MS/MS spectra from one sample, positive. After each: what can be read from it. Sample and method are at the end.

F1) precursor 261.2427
55.055|3%
57.070|93% C4H9+
59.050|26% C3H7O+
69.070|8% C5H9+
71.050|3%
71.086|100% C5H11+
80.948|10%
81.070|6% C6H9+
83.086|19% C6H11+
85.101|59% C6H13+
86.105|4%
87.081|4% C5H11O+
90.977|34%
91.889|4%
99.117|5% C7H15+
103.076|11% C5H11O2+
123.081|5%
151.034|3%
160.048|3%
165.055|8%
179.028|10%
179.107|6%
182.064|3%
206.080|4%
221.118|28%
243.173|4%
-> Likely formula C15H32O3 ([M+H]+, ion C15H33O3+). Retention 5.5 min.

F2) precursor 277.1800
55.055|8% C4H7+
57.070|100% C4H9+
59.050|30% C3H7O+
67.055|8% C5H7+
69.070|9% C5H9+
71.086|83% C5H11+
80.948|42%
81.070|8% C6H9+
83.086|25% C6H11+
85.101|78% C6H13+
89.060|11%
90.977|20%
95.086|8% C7H11+
103.076|26% C5H11O2+
107.070|16% C4H11O3+
109.102|7% C8H13+
115.076|8% C6H11O2+
121.086|8% C5H13O3+
149.024|15% C8H5O3+
157.050|8%
161.096|30% C11H13O+
165.055|18% C9H9O3+
179.107|8% C11H15O2+ (loss of C6H10O)
203.107|22% C13H15O2+ (loss of C4H10O)
219.057|18%
221.118|28% C13H17O3+ (loss of C4H8)
261.243|14%
277.179|14% C17H25O3+ precursor
-> Composition C17H25O3+; not identified further. Retention 5.5 min.

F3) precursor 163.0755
57.070|4%
65.089|4%
70.920|4%
72.045|4%
83.061|5%
89.060|7%
100.024|17%
105.034|100% C7H5O+ (loss of C3H6O)
107.086|6% C8H11+ (loss of C2O2)
124.087|6%
144.109|5%
163.076|34% C10H11O2+ precursor
-> Composition C10H11O2+; not identified further. Retention 5.5 min.
Possible structures (probability): Benzoylacetone, CC(=O)CC(=O)c1ccccc1 as [M+H]+, p=0.41; Allyl benzoate, C=CCOC(=O)c1ccccc1 as [M+H]+, p=0.06; 3-hydroxypropyl benzoate, O=C(OCCCO)c1ccccc1 as [M+H-H2O]+, p=0.03; other, p=0.50

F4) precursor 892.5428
58.001|4%
77.040|4%
87.044|6% C4H7O2+
87.910|4%
89.060|60%
91.890|19%
105.070|100% C8H9+
106.073|10%
121.065|8% C8H9O+
129.087|4%
131.086|8% C10H11+
133.086|38%
147.081|23% C10H11O+
149.096|5% C10H13O+
165.123|5%
177.112|12%
193.892|6%
225.128|20% C16H17O+
241.171|4%
271.838|5%
299.927|5%
487.072|5%
712.013|5%
-> Likely formula C48H74O14 ([M+NH4]+, ion C48H78NO14+). Likely class: Benzene and substituted derivatives. Retention 5.5 min.
Possible structures for C48H74O14 [M+NH4]+ (probability): CC(c1ccccc1)c1ccc(OCCOCCOCCOCCOCCOCCOCCOCCOCCOCCOCCOCCOCCO)c(C(C)c2ccccc2)c1, p=0.30; other, p=0.70

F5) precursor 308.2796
57.070|24% C4H9+
71.086|26% C5H11+
85.101|22% C6H13+
89.060|93%
90.063|4%
90.977|6%
98.984|15%
107.070|6% C4H11O3+
133.086|16%
151.097|100% C6H15O4+
152.100|7%
165.091|5%
291.196|7%
-> Likely formula C16H34O4 ([M+NH4]+, ion C16H38NO4+). Likely class: Organooxygen compounds. Retention 5.4 min.
Possible structures for C16H34O4 [M+NH4]+ (probability): 2-[2-(2-decoxyethoxy)ethoxy]ethanol, CCCCCCCCCCOCCOCCOCCO, p=0.49; 2-[2-[2-(8-methylnonoxy)ethoxy]ethoxy]ethanol, CC(C)CCCCCCCOCCOCCOCCO, p=0.14; 2-[2-[2-(3-methylnonoxy)ethoxy]ethoxy]ethanol, CCCCCCC(C)CCOCCOCCOCCO, p=0.06; 2-[2-[2-(7-methylnonoxy)ethoxy]ethoxy]ethanol, CCC(C)CCCCCCOCCOCCOCCO, p=0.04; other, p=0.27

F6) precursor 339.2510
57.070|5% C4H9+
69.070|3% C5H9+
71.086|10% C5H11+
72.089|2%
73.065|1%
80.948|2%
81.070|2% C6H9+
85.101|6% C6H13+
89.060|29%
90.063|3%
90.977|5%
91.889|1%
95.086|2% C7H11+
99.044|2% C5H7O2+
103.889|1%
109.101|2% C8H13+
133.086|11%
134.090|1%
135.117|1% C10H15+
159.173|1%
195.123|12%
196.127|2%
204.958|2%
272.887|1%
321.246|1%
321.263|5%
322.268|3%
339.251|100% C18H36NaO4+ precursor
-> Likely formula C18H36O4 ([M+Na]+, ion C18H36NaO4+). Retention 5.1 min.

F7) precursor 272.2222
57.034|8% C3H5O+
57.070|87% C4H9+
69.070|12% C5H9+
71.086|9% C5H11+
81.070|18% C6H9+
83.086|12% C6H11+
90.977|97%
95.086|24% C7H11+
97.065|33% C6H9O+
97.101|7% C7H13+
99.081|8% C6H11O+
109.101|23% C8H13+
121.102|8% C9H13+
123.117|11% C9H15+
135.117|9% C10H15+
149.133|7% C11H17+
153.128|19% C10H17O+
191.180|10% C14H23+ (loss of CH7NO3)
204.957|7%
209.190|100% C14H25O+ (loss of CH5NO2)
210.194|14%
237.185|54% C15H25O2+ (loss of H2O + NH3)
238.188|8%
254.184|8%
255.137|7%
255.196|18% C15H27O3+ (loss of NH3)
256.199|8%
270.056|7%
-> Likely formula C15H26O3 ([M+NH4]+, ion C15H30NO3+). Retention 5.2 min.

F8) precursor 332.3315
50.916|3%
57.070|4% C4H9+
58.066|18% C3H8N+
61.933|3%
61.991|3%
80.948|4%
81.070|5% C6H9+
91.054|48% C7H7+
92.058|4%
95.086|6% C7H11+
97.065|4%
97.101|4% C7H13+
99.044|4%
119.086|3% C9H11+
128.954|6%
143.841|3%
149.060|15%
153.121|3%
153.894|3%
155.107|4%
155.940|3%
156.966|3%
162.177|3%
171.097|3%
211.206|4%
240.269|22% C16H34N+ (loss of C7H8)
241.273|4%
332.331|100% C23H42N+ precursor
-> Benzyl-dimethyl-tetradecylammonium, CCCCCCCCCCCCCC[N+](C)(C)Cc1ccccc1 or a close isomer (C23H42N, [M]+). Likely class: Benzene and substituted derivatives. Retention 5.4 min.
Possible structures for C23H42N [M]+ (probability): Benzyl-dimethyl-tetradecylammonium, CCCCCCCCCCCCCC[N+](C)(C)Cc1ccccc1, p=0.92; other, p=0.08

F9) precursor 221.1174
57.070|33% C4H9+
58.066|8%
71.049|5% C4H7O+
71.086|5% C5H11+
81.070|19% C6H9+
90.977|64%
91.890|5%
95.086|9% C7H11+
111.969|7%
119.049|12% C8H7O+
133.065|6% C9H9O+ (loss of C4H8O2)
137.060|18% C8H9O2+ (loss of C5H8O)
139.964|7%
147.081|11% C10H11O+ (loss of C3H6O2)
149.060|6% C9H9O2+ (loss of C4H8O)
151.076|9% C9H11O2+ (loss of C4H6O)
157.974|7%
161.096|70% C11H13O+ (loss of C2H4O2)
162.100|8%
165.055|100% C9H9O3+ (loss of C4H8)
165.091|12% C10H13O2+ (loss of C3H4O)
166.058|8%
175.112|24% C12H15O+ (loss of CH2O2)
178.123|6%
179.107|78% C11H15O2+ (loss of C2H2O)
180.110|9%
203.107|14% C13H15O2+ (loss of H2O)
221.117|91% C13H17O3+ precursor
-> Composition C13H17O3+; not identified further. Retention 5.5 min.

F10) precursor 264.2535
55.055|6% C4H7+
57.070|97% C4H9+
58.074|6%
69.070|9% C5H9+
71.086|100% C5H11+
81.070|9% C6H9+
81.945|6%
82.945|7%
83.086|11% C6H11+
85.101|83% C6H13+
86.105|9%
89.060|52%
91.889|8%
97.065|6% C6H9O+
99.117|5% C7H15+
101.060|7% C5H9O2+
107.070|82% C4H11O3+
110.842|6%
123.044|6%
123.081|9%
128.954|16%
145.102|7%
163.112|7%
177.803|6%
189.165|6%
243.304|5%
247.205|7%
247.227|19% C14H31O3+ (loss of NH3)
-> Likely formula C14H30O3 ([M+NH4]+, ion C14H34NO3+). Likely class: Organooxygen compounds. Retention 5.2 min.
Possible structures for C14H30O3 [M+NH4]+ (probability): 2-(2-decoxyethoxy)ethanol, CCCCCCCCCCOCCOCCO, p=0.13; 2-[2-(7-methylnonoxy)ethoxy]ethanol, CCC(C)CCCCCCOCCOCCO, p=0.10; 2-[2-(8-methylnonoxy)ethoxy]ethanol, CC(C)CCCCCCCOCCOCCO, p=0.05; 2-[2-(3-methylnonoxy)ethoxy]ethanol, CCCCCCC(C)CCOCCOCCO, p=0.03; CC(C)CCCC(C)CCOCCOCCO (in silico), p=0.03; other, p=0.66

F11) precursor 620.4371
57.070|54% C4H9+
73.065|3%
87.044|19% C4H7O2+
89.060|100% C4H9O2+
90.063|4%
91.890|3%
121.065|21% C8H9O+
131.071|3% C6H11O3+
133.086|64% C6H13O3+
134.090|6%
135.081|5% C9H11O+
147.081|11% C10H11O+
148.084|3%
149.096|3% C10H13O+
163.112|4% C11H15O+
165.091|15% C10H13O2+
177.112|9% C8H17O4+
191.107|4% C12H15O2+
209.118|4% C12H17O3+
233.191|28% C16H25O+
277.216|31% C18H29O2+
278.220|3%
321.242|4% C20H33O3+
525.953|3%
557.512|3%
-> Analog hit: Nonoxynol-9 | CCCCCCCCCc1ccc(OCCOCCOCCOCCOCCOCCOCCOCCOCCO)cc1 | [M+NH4]+ | delta -14.0157 | -CH2. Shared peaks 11, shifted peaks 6. So [M+NH4]+ of C32H58O10. Suggests one CH2 fewer (demethylated form or lower homolog). The link is tentative. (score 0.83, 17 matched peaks). Retention 5.5 min.

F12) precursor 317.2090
57.070|13% C4H9+
67.055|9% C5H7+
69.070|9% C5H9+
70.958|4%
81.070|7% C6H9+
83.086|6% C6H11+
90.977|7%
91.888|11%
91.891|11%
95.086|9% C7H11+
97.065|8% C6H9O+
97.101|6% C7H13+
98.984|5%
101.060|11% C5H9O2+
107.071|4% C4H11O3+
107.085|6% C8H11+
109.101|6% C8H13+
123.081|9% C8H11O+
128.088|5%
133.102|6% C10H13+
135.117|6% C10H15+
139.144|4%
161.096|8% C11H13O+
203.107|6%
204.088|4%
229.030|5%
296.218|4%
317.209|100% C18H30NaO3+ precursor
-> Composition C18H30NaO3+; not identified further. Another ion of the same compound would help confirm this. Retention 5.5 min.

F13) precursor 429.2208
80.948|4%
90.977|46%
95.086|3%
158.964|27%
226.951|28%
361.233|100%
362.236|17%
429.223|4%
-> Unassigned. Retention 5.1 min.

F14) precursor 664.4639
57.070|48% C4H9+
87.044|25% C4H7O2+
89.060|100% C4H9O2+
91.889|4%
98.985|5%
121.065|20% C8H9O+
131.071|7% C6H11O3+
133.086|59% C6H13O3+
147.081|11% C10H11O+
148.110|5%
165.091|9% C10H13O2+
177.112|10% C8H17O4+
191.107|5% C12H15O2+
192.984|4%
233.190|15% C16H25O+
243.025|4%
277.216|27% C18H29O2+
278.220|5%
280.803|4%
288.736|4%
303.231|4%
303.247|4%
322.143|4%
342.239|6%
459.903|4%
556.905|5%
589.329|5%
644.888|5%
-> Likely formula C34H62O11 ([M+NH4]+, ion C34H66NO11+). Retention 5.4 min.
Possible structures for C34H62O11 [M+NH4]+ (probability): Oxtoxynol-10, CC(C)(C)CC(C)(C)c1ccc(OCCOCCOCCOCCOCCOCCOCCOCCOCCOCCO)cc1, p=0.48; CCCCCCCCc1ccc(OCCOCCOCCOCCOCCOCCOCCOCCOCCOCCO)cc1, p=0.10; other, p=0.42

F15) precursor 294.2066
57.070|24% C4H9+
90.977|17%
158.964|7%
161.096|33% C11H13O+
162.100|4%
165.055|16% C9H9O3+
175.112|9% C12H15O+
179.107|7% C11H15O2+
203.107|41%
204.110|6%
221.117|100% C13H17O3+ (loss of C4H11N)
222.121|15%
277.180|3%
-> Composition C17H28NO3+; not identified further. Retention 5.5 min.

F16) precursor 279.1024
57.070|8%
64.978|4%
71.086|3%
80.948|14%
81.070|4%
82.945|6%
83.086|4%
85.101|5%
90.977|11%
109.102|3%
119.086|3%
121.102|3%
137.097|5%
149.024|12% C8H5O3+
167.086|58% C13H11+
168.089|11%
177.071|5% C14H9+
179.086|9% C14H11+
195.081|62% C14H11O+ (loss of C4H4O2)
196.085|9%
205.066|4% C15H9O+ (loss of C3H6O2)
219.058|6%
223.076|100% C15H11O2+ (loss of C3H4O)
224.079|22%
233.060|21% C16H9O2+ (loss of C2H6O)
234.064|4%
251.070|63% C16H11O3+ (loss of C2H4)
252.074|15%
-> Likely formula C18H14O3 ([M+H]+, ion C18H15O3+). Retention 5.4 min.
Possible structures for C18H14O3 [M+H]+ (probability): 2-ethoxy-3-phenylnaphthalene-1,4-dione, CCOC1=C(c2ccccc2)C(=O)c2ccccc2C1=O, p=0.34; 2-ethoxy-6-phenylnaphthalene-1,4-dione, CCOC1=CC(=O)c2cc(-c3ccccc3)ccc2C1=O, p=0.12; 2-(4-ethoxyphenyl)naphthalene-1,4-dione, CCOc1ccc(C2=CC(=O)c3ccccc3C2=O)cc1, p=0.05; 2-ethoxy-5-phenylnaphthalene-1,4-dione, CCOC1=CC(=O)c2c(cccc2-c2ccccc2)C1=O, p=0.03; other, p=0.46

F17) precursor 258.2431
57.070|20% C4H9+
58.066|5% C3H8N+
62.060|16% C2H8NO+
71.086|9% C5H11+
72.045|15% C3H6NO+
80.948|4%
81.070|3%
85.065|3%
85.101|6% C6H13+
90.055|3%
91.889|3%
95.086|4% C7H11+
99.080|3%
109.101|4% C8H13+
123.117|3%
135.117|3%
204.139|6%
212.238|7% C14H30N+ (loss of CH2O2)
230.248|85% C14H32NO+ (loss of CO)
231.252|16%
240.232|32% C15H30NO+ (loss of H2O)
241.217|8% C15H29O2+ (loss of NH3)
241.236|7%
258.243|100% C15H32NO2+ precursor
-> Composition C15H32NO2+; not identified further. Likely class: Carboxylic acids and derivatives. Retention 5.4 min.

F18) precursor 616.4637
57.070|13% C4H9+
71.086|18% C5H11+
73.065|7% C4H9O+
85.101|21% C6H13+
87.044|10% C4H7O2+
88.033|4%
89.060|100% C4H9O2+
133.086|54% C6H13O3+
165.118|5%
177.113|6% C8H17O4+
181.013|5% C8H5O5+
239.780|4%
474.227|6%
513.598|6%
538.910|5%
-> Likely formula C30H62O11 ([M+NH4]+, ion C30H66NO11+). Likely class: Organooxygen compounds. Retention 5.3 min.
Possible structures for C30H62O11 [M+NH4]+ (probability): CCCCCCCCCCOCCOCCOCCOCCOCCOCCOCCOCCOCCOCCO, p=0.46; other, p=0.54

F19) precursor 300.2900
55.055|22% C4H7+
57.070|33% C4H9+
67.055|12% C5H7+
69.070|41% C5H9+
71.086|18% C5H11+
81.070|27% C6H9+
83.086|36% C6H11+
85.101|12% C6H13+
89.060|24%
93.070|12% C7H9+
95.086|31% C7H11+
97.065|12% C6H9O+
97.101|48% C7H13+
100.076|13% C5H10NO+
107.086|15% C8H11+
109.101|32% C8H13+
111.081|13% C7H11O+
111.117|21% C8H15+
114.092|13% C6H12NO+
121.101|20% C9H13+
125.097|11% C8H13O+
133.086|13%
135.117|23% C10H15+
149.133|17% C11H17+
247.242|31% C18H31+ (loss of 2 H2O + NH3)
265.253|31% C18H33O+ (loss of H2O + NH3)
282.279|100% C18H36NO+ (loss of H2O)
283.283|27%
-> Composition C18H38NO2+; not identified further. Likely class: Fatty Acyls. Retention 5.4 min.

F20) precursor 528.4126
63.889|5%
71.086|6% C5H11+
75.038|5%
83.001|5%
89.060|100% C4H9O2+
95.012|7% C5H3O2+
133.086|58% C6H13O3+
166.803|6%
177.113|14% C8H17O4+
177.982|6%
199.820|6%
202.977|6%
244.235|6%
245.034|6%
298.105|6%
317.363|6%
335.009|6%
337.302|7%
371.228|17% C16H35O9+
422.380|7%
-> Likely formula C26H54O9 ([M+NH4]+, ion C26H58NO9+). Likely class: Organooxygen compounds. Retention 5.2 min.
Possible structures for C26H54O9 [M+NH4]+ (probability): CCCCCCCCCCOCCOCCOCCOCCOCCOCCOCCOCCO, p=0.12; CCCCCCC(CCC)OCCOCCOCCOCCOCCOCCOCCOCCO, p=0.07; CCCCCCCCC(C)OCCOCCOCCOCCOCCOCCOCCOCCO (in silico), p=0.04; other, p=0.77

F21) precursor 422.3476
59.050|4% C3H7O+
67.055|5% C5H7+
69.070|4%
82.945|7%
85.065|8% C5H9O+
89.060|59%
90.977|10%
91.889|10%
97.101|6% C7H13+
99.081|7% C6H11O+
107.070|9% C4H11O3+
109.102|4% C8H13+
111.117|4%
123.117|6% C9H15+
133.086|36%
151.097|4%
162.979|4%
170.041|4%
177.112|6%
184.173|4%
194.217|4%
195.123|100% C8H19O5+
196.127|5%
211.206|8% C14H27O+
311.818|5%
394.684|4%
395.208|6%
407.654|5%
-> Likely formula C22H44O6 ([M+NH4]+, ion C22H48NO6+). Retention 5.1 min.

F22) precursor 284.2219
55.055|12% C4H7+
57.070|48% C4H9+
67.055|11% C5H7+
69.070|10% C5H9+
71.049|14% C4H7O+
80.948|45%
81.070|24% C6H9+
90.977|17%
95.049|13% C6H7O+
95.086|26% C7H11+
97.101|11% C7H13+
105.034|15% C7H5O+
109.065|32% C7H9O+
109.101|17% C8H13+
113.060|13% C6H9O2+
125.060|88% C7H9O2+
126.063|15%
135.117|11% C10H15+
149.060|100% C9H9O2+
150.063|14%
151.112|12% C10H15O+
155.071|12% C8H11O3+
173.064|12%
193.123|14%
211.133|77% C12H19O3+ (loss of C4H11N)
212.137|13%
251.201|18%
267.195|37% C16H27O3+ (loss of NH3)
-> Likely formula C16H26O3 ([M+NH4]+, ion C16H30NO3+). Retention 5.1 min.

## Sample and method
Acquired on: Q Exactive
Sample: run type: blank
Project: IBD Stool Samples Metabolomics
Accession: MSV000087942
